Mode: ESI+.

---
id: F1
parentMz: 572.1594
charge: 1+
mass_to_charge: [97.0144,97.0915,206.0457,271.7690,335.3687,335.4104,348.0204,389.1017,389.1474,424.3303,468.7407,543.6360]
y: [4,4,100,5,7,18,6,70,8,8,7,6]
assignment: [null,null,"C10H8NO4+",null,null,null,"C11H10NO12+",null,null,null,null,null]
The ion is C22H31NNaO15+. This ion alone may not settle the call. Confidence 0.91. Retention 1.9 min.

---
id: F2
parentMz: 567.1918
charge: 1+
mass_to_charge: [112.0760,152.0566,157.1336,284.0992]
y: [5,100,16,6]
assignment: ["C6H10NO+","C5H6N5O+","C8H17N2O+",null]
The ion is C20H27N10O10+. Confidence 0.94. Retention 1.9 min.
Candidates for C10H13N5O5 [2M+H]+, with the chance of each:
  Guanosine, Nc1nc2c(ncn2C2OC(CO)C(O)C2O)c(=O)[nH]1 (0.26)
  Crotonoside, Nc1nc(O)nc2c1ncn2C1OC(CO)C(O)C1O (0.05)
  9-pentofuranosyl-9H-purin-6-amine 1-oxide, N=c1c2ncn(C3OC(CO)C(O)C3O)c2ncn1O (0.04)
  something else (0.65)

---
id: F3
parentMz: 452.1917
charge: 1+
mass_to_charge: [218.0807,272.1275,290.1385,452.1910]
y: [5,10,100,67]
assignment: ["C12H12NO3+","C16H18NO3+","C16H20NO4+","precursor"]
C22H30NO9+; most likely C22H29NO9 as [M+H]+. No structure assigned. Confidence 0.92. Retention 3.3 min.

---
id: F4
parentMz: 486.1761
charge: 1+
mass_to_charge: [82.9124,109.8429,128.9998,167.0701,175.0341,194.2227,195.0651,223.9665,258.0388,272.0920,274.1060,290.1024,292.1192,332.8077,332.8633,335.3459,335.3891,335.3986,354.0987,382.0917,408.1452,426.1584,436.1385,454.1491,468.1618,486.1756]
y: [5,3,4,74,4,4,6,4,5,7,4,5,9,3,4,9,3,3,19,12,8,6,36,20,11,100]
assignment: [null,null,null,"C9H11O3+",null,null,"C10H11O4+",null,"C13H8NO5+","C15H14NO4+",null,"C15H16NO5+","C15H18NO5+",null,null,null,null,null,"C19H16NO6+","C20H16NO7+","C23H22NO6+",null,"C24H22NO7+","C24H24NO8+",null,"precursor"]
Formula only (level 4): C25H27NO9, [M+H]+. Retention 4.1 min.

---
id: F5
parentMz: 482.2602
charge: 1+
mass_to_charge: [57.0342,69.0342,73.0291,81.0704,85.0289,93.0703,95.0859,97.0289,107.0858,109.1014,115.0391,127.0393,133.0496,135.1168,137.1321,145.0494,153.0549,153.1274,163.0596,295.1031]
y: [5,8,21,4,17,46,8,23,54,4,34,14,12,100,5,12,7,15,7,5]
assignment: ["C3H5O+","C4H5O+",null,"C6H9+","C4H5O2+","C7H9+","C7H11+","C5H5O2+","C8H11+","C8H13+","C5H7O3+","C6H7O3+","C5H9O4+","C10H15+","C10H17+","C6H9O4+",null,"C10H17O+","C6H11O5+","C11H19O9+"]
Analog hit: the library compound | CC(O)C=CC1C(C)CC(OC2OC(COC3OCC(O)(CO)C3O)C(O)C(O)C2O)CC1(C)C | [M+NH4]+ | delta -42.0470 | -C3H6. 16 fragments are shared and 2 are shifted. Likely C21H36O11, observed as [M+NH4]+. The link is tentative. Retention 4.1 min.

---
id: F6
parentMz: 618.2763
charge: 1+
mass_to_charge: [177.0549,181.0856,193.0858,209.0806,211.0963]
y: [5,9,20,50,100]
assignment: ["C10H9O3+","C10H13O3+","C11H13O3+","C11H13O4+","C11H15O4+"]
C28H44NO14+; most likely C28H40O14 as [M+NH4]+. No structure assigned. Class: Lignan glycosides. Confidence 0.99. Retention 4.2 min.
Candidates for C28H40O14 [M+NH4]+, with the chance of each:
  COc1cc(C(OC2OC(CO)C(O)C(O)C2O)C(CO)Oc2c(OC)cc(CCCO)cc2OC)cc(OC)c1O (in silico) (0.06)
  COc1cc(CCCO)cc(OC)c1OC(CO)C(O)c1cc(OC)c(OC2OC(CO)C(O)C(O)C2O)c(OC)c1 (in silico) (0.04)
  COc1cc(C(O)C(COC2OC(CO)C(O)C(O)C2O)Oc2c(OC)cc(CCCO)cc2OC)cc(OC)c1O (in silico) (0.03)
  something else (0.87)

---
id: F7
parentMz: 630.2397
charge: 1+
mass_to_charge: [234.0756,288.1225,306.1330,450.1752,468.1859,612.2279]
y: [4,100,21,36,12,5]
assignment: ["C12H12NO4+","C16H18NO4+","C16H20NO5+","C22H28NO9+","C22H30NO10+","C28H38NO14+"]
The ion is C28H40NO15+. Class: Quinolines and derivatives. Confidence 0.99. Retention 4.2 min.

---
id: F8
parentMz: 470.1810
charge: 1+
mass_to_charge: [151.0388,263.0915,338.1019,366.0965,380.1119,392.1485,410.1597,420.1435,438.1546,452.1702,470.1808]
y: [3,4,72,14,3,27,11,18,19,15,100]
assignment: ["C8H7O3+","C14H15O5+","C19H16NO5+","C20H16NO6+","C21H18NO6+","C23H22NO5+","C23H24NO6+","C24H22NO6+","C24H24NO7+","C25H26NO7+","precursor"]
The ion is C25H28NO8+. Confidence 0.95. Retention 4.3 min.

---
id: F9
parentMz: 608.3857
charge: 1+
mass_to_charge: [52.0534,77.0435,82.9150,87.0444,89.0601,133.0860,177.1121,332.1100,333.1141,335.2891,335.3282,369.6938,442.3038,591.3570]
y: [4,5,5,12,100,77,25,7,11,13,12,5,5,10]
assignment: [null,null,null,"C4H7O2+","C4H9O2+","C6H13O3+","C8H17O4+",null,null,null,null,null,"C20H44NO9+","C26H55O14+"]
C26H54O14, seen as [M+NH4]+; assigned to HO-PEG13-OH, OCCOCCOCCOCCOCCOCCOCCOCCOCCOCCOCCOCCOCCO. Class: Organooxygen compounds. Confidence 0.93. Retention 4.3 min.
Candidates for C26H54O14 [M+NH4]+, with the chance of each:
  HO-PEG13-OH, OCCOCCOCCOCCOCCOCCOCCOCCOCCOCCOCCOCCOCCO (0.93)
  something else (0.07)

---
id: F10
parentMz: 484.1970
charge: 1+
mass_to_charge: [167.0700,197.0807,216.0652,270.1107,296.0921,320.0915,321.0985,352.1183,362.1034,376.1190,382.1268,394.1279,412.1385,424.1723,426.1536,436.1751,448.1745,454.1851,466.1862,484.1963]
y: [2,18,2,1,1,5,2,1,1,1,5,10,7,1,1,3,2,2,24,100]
assignment: ["C9H11O3+","C10H13O4+","C12H10NO3+",null,"C17H14NO4+","C19H14NO4+","C16H17O7+","C20H18NO5+",null,null,null,"C22H20NO6+","C22H22NO7+",null,"C23H24NO7+","C25H26NO6+","C26H26NO6+","C25H28NO7+","C26H28NO7+","precursor"]
The ion is C26H30NO8+. Confidence 0.99. Retention 4.3 min.

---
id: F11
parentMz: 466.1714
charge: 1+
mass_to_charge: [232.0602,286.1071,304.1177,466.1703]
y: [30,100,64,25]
assignment: ["C12H10NO4+","C16H16NO4+","C16H18NO5+","precursor"]
C22H28NO10+; most likely C22H27NO10 as [M+H]+. No structure assigned. Confidence 0.96. Retention 4.4 min.
Candidates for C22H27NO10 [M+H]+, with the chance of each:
  C=C(C)C(Cc1c(O)nc2c3c(ccc2c1OC)OCO3)OC1OC(CO)C(O)C(O)C1O (in silico) (0.13)
  something else (0.87)

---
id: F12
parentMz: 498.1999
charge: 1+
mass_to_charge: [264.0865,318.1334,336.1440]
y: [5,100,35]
assignment: ["C13H14NO5+","C17H20NO5+","C17H22NO6+"]
C23H32NO11+; most likely C23H31NO11 as [M+H]+. No structure assigned. Confidence 0.97. Retention 4.6 min.

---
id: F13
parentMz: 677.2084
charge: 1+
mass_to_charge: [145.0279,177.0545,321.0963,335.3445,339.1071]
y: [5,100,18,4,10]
assignment: ["C9H5O2+","C10H9O3+","C16H17O7+",null,"C16H19O8+"]
[M+H-H2O]+ of C32H38O17: helonioside A, COc1cc(C=CC(=O)OCC2OC(CO)(OC3OC(CO)C(O)C(O)C3O)C(OC(=O)C=Cc3ccc(O)c(OC)c3)C2O)ccc1O, or an isomer much like it. Confidence 0.93. Retention 4.7 min.

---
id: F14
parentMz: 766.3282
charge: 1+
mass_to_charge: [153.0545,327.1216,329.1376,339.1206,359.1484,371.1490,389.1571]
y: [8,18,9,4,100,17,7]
assignment: ["C8H9O3+","C19H19O5+","C19H21O5+",null,"C20H23O6+","C21H23O6+",null]
C37H52NO16+; most likely C37H48O16 as [M+NH4]+. No structure assigned. Confidence 0.96. Retention 4.7 min.

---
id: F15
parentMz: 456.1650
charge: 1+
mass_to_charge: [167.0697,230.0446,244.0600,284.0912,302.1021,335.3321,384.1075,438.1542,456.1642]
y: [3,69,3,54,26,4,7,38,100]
assignment: ["C9H11O3+","C12H8NO4+","C13H10NO4+","C16H14NO4+","C16H16NO5+",null,"C20H18NO7+","C24H24NO7+","precursor"]
Tentative composition C24H26NO8+. This ion alone may not settle the call. Confidence 0.52. Retention 4.7 min.

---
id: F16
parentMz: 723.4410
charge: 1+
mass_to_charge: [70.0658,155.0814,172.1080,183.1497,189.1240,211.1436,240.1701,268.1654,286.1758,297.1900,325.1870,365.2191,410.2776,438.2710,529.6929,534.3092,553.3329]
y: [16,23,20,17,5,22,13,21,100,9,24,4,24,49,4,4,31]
assignment: ["C4H8N+","C7H11N2O2+","C7H14N3O2+","C10H19N2O+","C8H17N2O3+","C11H19N2O2+","C12H22N3O2+","C13H22N3O3+","C13H24N3O4+",null,null,null,"C20H36N5O4+",null,null,null,null]
C34H59N8O9+; most likely C34H58N8O9 as [M+H]+. No structure assigned. Confidence 0.96. Retention 4.8 min.

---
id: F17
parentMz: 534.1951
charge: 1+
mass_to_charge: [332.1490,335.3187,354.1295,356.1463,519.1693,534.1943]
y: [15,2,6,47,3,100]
assignment: ["C18H22NO5+",null,null,"C18H23NNaO5+",null,"precursor"]
C24H33NNaO11+; most likely C24H33NO11 as [M+Na]+. No structure assigned. This ion alone may not settle the call. Confidence 0.90. Retention 4.8 min.

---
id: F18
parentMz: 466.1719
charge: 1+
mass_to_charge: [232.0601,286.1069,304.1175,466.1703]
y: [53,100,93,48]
assignment: ["C12H10NO4+","C16H16NO4+","C16H18NO5+","precursor"]
C22H28NO10+; most likely C22H27NO10 as [M+H]+. No structure assigned. Class: Quinolines and derivatives. Confidence 0.96. Retention 5.0 min.
Candidates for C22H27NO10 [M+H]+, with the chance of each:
  C=C(C)C(Cc1c(O)nc2c3c(ccc2c1OC)OCO3)OC1OC(CO)C(O)C(O)C1O (in silico) (0.13)
  something else (0.87)

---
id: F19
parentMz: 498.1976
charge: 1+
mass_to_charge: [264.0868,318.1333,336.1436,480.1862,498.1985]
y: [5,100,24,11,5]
assignment: ["C13H14NO5+","C17H20NO5+","C17H22NO6+","C23H30NO10+","precursor"]
C23H32NO11+; most likely C23H31NO11 as [M+H]+. No structure assigned. Confidence 0.99. Retention 5.0 min.

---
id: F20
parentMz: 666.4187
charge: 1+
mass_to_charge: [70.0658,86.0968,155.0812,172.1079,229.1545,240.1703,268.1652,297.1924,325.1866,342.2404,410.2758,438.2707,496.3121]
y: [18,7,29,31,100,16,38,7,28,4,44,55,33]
assignment: ["C4H8N+","C5H12N+","C7H11N2O2+","C7H14N3O2+","C11H21N2O3+","C12H22N3O2+","C13H22N3O3+",null,null,null,null,"C21H36N5O5+","C24H42N5O6+"]
C32H56N7O8+; most likely C32H55N7O8 as [M+H]+. No structure assigned. Confidence 0.99. Retention 5.0 min.

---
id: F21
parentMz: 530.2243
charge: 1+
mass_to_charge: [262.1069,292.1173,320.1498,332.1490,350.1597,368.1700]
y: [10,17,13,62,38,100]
assignment: ["C14H16NO4+","C15H18NO5+","C17H22NO5+","C18H22NO5+","C18H24NO6+","C18H26NO7+"]
C24H36NO12+; most likely C24H35NO12 as [M+H]+. No structure assigned. Confidence 0.98. Retention 5.0 min.

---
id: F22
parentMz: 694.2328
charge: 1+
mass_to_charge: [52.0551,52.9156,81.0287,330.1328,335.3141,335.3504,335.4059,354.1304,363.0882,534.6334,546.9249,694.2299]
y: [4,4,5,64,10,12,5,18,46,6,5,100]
assignment: [null,null,null,null,null,null,null,"C18H21NNaO5+",null,null,null,"precursor"]
The ion is C30H41NNaO16+. This ion alone may not settle the call. Confidence 0.94. Retention 5.0 min.

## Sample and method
Sample origin: Ptelea trifoliata
MS platform: Orbitrap Fusion
Study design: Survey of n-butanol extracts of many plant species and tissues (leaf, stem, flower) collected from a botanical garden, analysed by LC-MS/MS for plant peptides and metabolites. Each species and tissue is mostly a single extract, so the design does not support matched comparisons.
Material: stem
Setting: botanical garden, adult live plants
Title: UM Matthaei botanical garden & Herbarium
